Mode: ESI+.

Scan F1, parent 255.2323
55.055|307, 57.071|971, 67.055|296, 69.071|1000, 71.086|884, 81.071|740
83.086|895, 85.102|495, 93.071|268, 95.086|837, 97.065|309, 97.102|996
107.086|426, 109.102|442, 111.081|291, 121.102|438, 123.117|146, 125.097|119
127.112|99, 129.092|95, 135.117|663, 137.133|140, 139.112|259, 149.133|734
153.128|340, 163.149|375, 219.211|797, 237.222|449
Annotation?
Composition C16H31O2+; not identified further. Estimated probability 1.00. Retention time: 921 s.
Peak assignments: 237.222 = C16H29O+ loss of H2O; 219.211 = C16H27+ loss of 2 H2O; 153.128 = C10H17O+; 139.112 = C9H15O+; 137.133 = C10H17+; 135.117 = C10H15+; 129.092 = C7H13O2+; 127.112 = C8H15O+; 125.097 = C8H13O+; 123.117 = C9H15+; 121.102 = C9H13+; 111.081 = C7H11O+; 109.102 = C8H13+; 107.086 = C8H11+; 97.102 = C7H13+; 97.065 = C6H9O+; 95.086 = C7H11+; 93.071 = C7H9+; 85.102 = C6H13+; 83.086 = C6H11+; 81.071 = C6H9+; 71.086 = C5H11+; 69.071 = C5H9+; 67.055 = C5H7+; 57.071 = C4H9+; 55.055 = C4H7+

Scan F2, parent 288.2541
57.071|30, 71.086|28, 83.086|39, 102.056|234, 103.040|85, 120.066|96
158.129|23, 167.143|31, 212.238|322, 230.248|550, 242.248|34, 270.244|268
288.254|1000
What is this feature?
C16H34NO3+; most likely C16H33NO3 as [M+H]+. No structure assigned. Estimated probability 0.96. Retention time: 924 s.
Peak assignments: 288.254 = C16H34NO3+ (precursor); 270.244 = C16H32NO2+ loss of H2O; 230.248 = C14H32NO+ loss of C2H2O2; 212.238 = C14H30N+ loss of C2H4O3; 120.066 = C4H10NO3+; 103.040 = C4H7O3+; 102.056 = C4H8NO2+; 83.086 = C6H11+; 71.086 = C5H11+; 57.071 = C4H9+

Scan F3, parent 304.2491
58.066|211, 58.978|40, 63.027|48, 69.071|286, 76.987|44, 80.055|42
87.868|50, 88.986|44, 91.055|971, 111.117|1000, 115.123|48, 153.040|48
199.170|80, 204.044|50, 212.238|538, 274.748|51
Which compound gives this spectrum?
Composition C16H34NO4+; not identified further. Estimated probability 0.99. Retention time: 926 s.
Peak assignments: 212.238 = C14H30N+ loss of C2H4O4; 199.170 = C12H23O2+; 111.117 = C8H15+; 91.055 = C7H7+; 76.987 = CHO4+; 69.071 = C5H9+

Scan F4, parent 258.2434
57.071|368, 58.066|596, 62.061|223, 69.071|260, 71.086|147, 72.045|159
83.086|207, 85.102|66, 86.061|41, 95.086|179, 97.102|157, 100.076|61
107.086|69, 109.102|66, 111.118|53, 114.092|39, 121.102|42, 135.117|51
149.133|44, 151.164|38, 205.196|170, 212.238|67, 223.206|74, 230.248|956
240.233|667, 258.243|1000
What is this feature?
Composition C15H32NO2+; not identified further. Estimated probability 0.99. Retention time: 930 s.
Peak assignments: 258.243 = C15H32NO2+ (precursor); 240.233 = C15H30NO+ loss of H2O; 230.248 = C14H32NO+ loss of CO; 223.206 = C15H27O+ loss of H2O + NH3; 212.238 = C14H30N+ loss of CH2O2; 205.196 = C15H25+ loss of 2 H2O + NH3; 135.117 = C10H15+; 121.102 = C9H13+; 114.092 = C6H12NO+; 111.118 = C8H15+; 109.102 = C8H13+; 107.086 = C8H11+; 100.076 = C5H10NO+; 97.102 = C7H13+; 95.086 = C7H11+; 86.061 = C4H8NO+; 85.102 = C6H13+; 83.086 = C6H11+; 72.045 = C3H6NO+; 71.086 = C5H11+; 69.071 = C5H9+; 62.061 = C2H8NO+; 58.066 = C3H8N+; 57.071 = C4H9+

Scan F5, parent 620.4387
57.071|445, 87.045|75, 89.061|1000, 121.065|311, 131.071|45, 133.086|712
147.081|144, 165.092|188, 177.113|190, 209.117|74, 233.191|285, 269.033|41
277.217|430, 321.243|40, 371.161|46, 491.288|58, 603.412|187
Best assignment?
C32H62NO10+; most likely C32H58O10 as [M+NH4]+. No structure assigned. Estimated probability 0.98. Retention time: 936 s.
Peak assignments: 603.412 = C32H59O10+ loss of NH3; 491.288 = C24H43O10+; 321.243 = C20H33O3+; 277.217 = C18H29O2+; 233.191 = C16H25O+; 209.117 = C12H17O3+; 177.113 = C8H17O4+; 165.092 = C10H13O2+; 147.081 = C10H11O+; 133.086 = C6H13O3+; 131.071 = C6H11O3+; 121.065 = C8H9O+; 89.061 = C4H9O2+; 87.045 = C4H7O2+; 57.071 = C4H9+
Chance of each structure for C32H58O10 [M+NH4]+: 48% Igepal CA, CC(C)(C)CC(C)(C)c1ccc(OCCOCCOCCOCCOCCOCCOCCOCCOCCO)cc1; 10% CCCCCCCCc1ccc(OCCOCCOCCOCCOCCOCCOCCOCCOCCO)cc1; 42% other

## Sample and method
Source: Bacillus amyloliquefaciens
MS platform: Q Exactive
Preparation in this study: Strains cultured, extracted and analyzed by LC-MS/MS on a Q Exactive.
Strain: GZYCT-4
Title: Tiny Earth JGI strains Batch 1
Repository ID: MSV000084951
